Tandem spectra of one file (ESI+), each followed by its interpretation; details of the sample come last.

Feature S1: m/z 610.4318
strong (>30%): 151.076 [C9H11O2+] 417.372 [C28H49O2+] 610.431 [C34H60NO8+ precursor]
medium (5-30%): 441.374 [C30H49O2+] 482.375 [C32H50O3+•] 557.383 [C34H53O6+] 593.406 [C34H57O8+]
weak (<5%): 175.074 [C11H11O2+]
Result: Likely formula C34H56O8 ([M+NH4]+, ion C34H60NO8+). Likely class: Prenol lipids. Eluted at 3.0 min.
Candidates for C34H56O8 [M+NH4]+, with the chance of each: Cc1c(OC2OC(C(=O)O)C(O)C(O)C2O)cc2c(c1C)OC(C)(CCCC(C)CCCC(C)CCCC(C)C)CC2 (in silico), p=0.19 | none of these, p=0.81

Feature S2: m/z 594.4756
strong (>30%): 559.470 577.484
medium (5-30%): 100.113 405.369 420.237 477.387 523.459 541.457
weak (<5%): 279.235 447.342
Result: Not annotated. Eluted at 3.1 min.

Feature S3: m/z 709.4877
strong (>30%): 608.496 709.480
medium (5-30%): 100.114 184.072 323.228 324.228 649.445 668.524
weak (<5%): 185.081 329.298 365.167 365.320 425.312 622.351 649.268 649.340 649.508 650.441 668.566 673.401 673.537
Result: Unknown. Eluted at 3.1 min.

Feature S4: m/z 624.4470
strong (>30%): 165.091 [C10H13O2+] 431.389 [C29H51O2+] 624.447 [C35H62NO8+ precursor]
medium (5-30%): 607.421 [C35H59O8+]
Result: Likely formula C35H58O8 ([M+NH4]+, ion C35H62NO8+). Likely class: Prenol lipids. Eluted at 3.2 min.
Candidates for C35H58O8 [M+NH4]+, with the chance of each: Cc1c(C)c2c(c(C)c1OC1OC(C(=O)O)C(O)C(O)C1O)CCC(C)(CCCC(C)CCCC(C)CCCC(C)C)O2 (in silico), p=0.23 | none of these, p=0.77

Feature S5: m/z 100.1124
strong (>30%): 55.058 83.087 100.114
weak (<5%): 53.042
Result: No annotation. Eluted at 3.3 min.

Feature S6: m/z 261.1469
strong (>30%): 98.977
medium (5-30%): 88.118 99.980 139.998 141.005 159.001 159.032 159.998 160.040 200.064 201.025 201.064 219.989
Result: Not annotated. Eluted at 3.4 min.

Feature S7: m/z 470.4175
strong (>30%): 100.112 417.373 [C28H49O2+] 435.390 470.417 [C28H56NO4+ precursor]
medium (5-30%): 83.090 88.081 257.112 383.200 383.342 389.375 [C27H49O+] 407.376 425.306 453.396 [C28H53O4+]
weak (<5%): 133.082 425.288
Result: The ion is C28H56NO4+. Eluted at 3.5 min.

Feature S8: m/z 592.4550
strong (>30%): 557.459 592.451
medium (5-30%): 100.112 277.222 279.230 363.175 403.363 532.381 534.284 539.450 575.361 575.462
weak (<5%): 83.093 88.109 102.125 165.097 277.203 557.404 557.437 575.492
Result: No confident match or formula. Eluted at 3.5 min.

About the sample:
Organism or sample type: Homo sapiens
Run details: treatment: peak exercise; clinical group: healthy control; material: plasma; method: reversed-phase LC-MS, positive mode, QTOF
Project: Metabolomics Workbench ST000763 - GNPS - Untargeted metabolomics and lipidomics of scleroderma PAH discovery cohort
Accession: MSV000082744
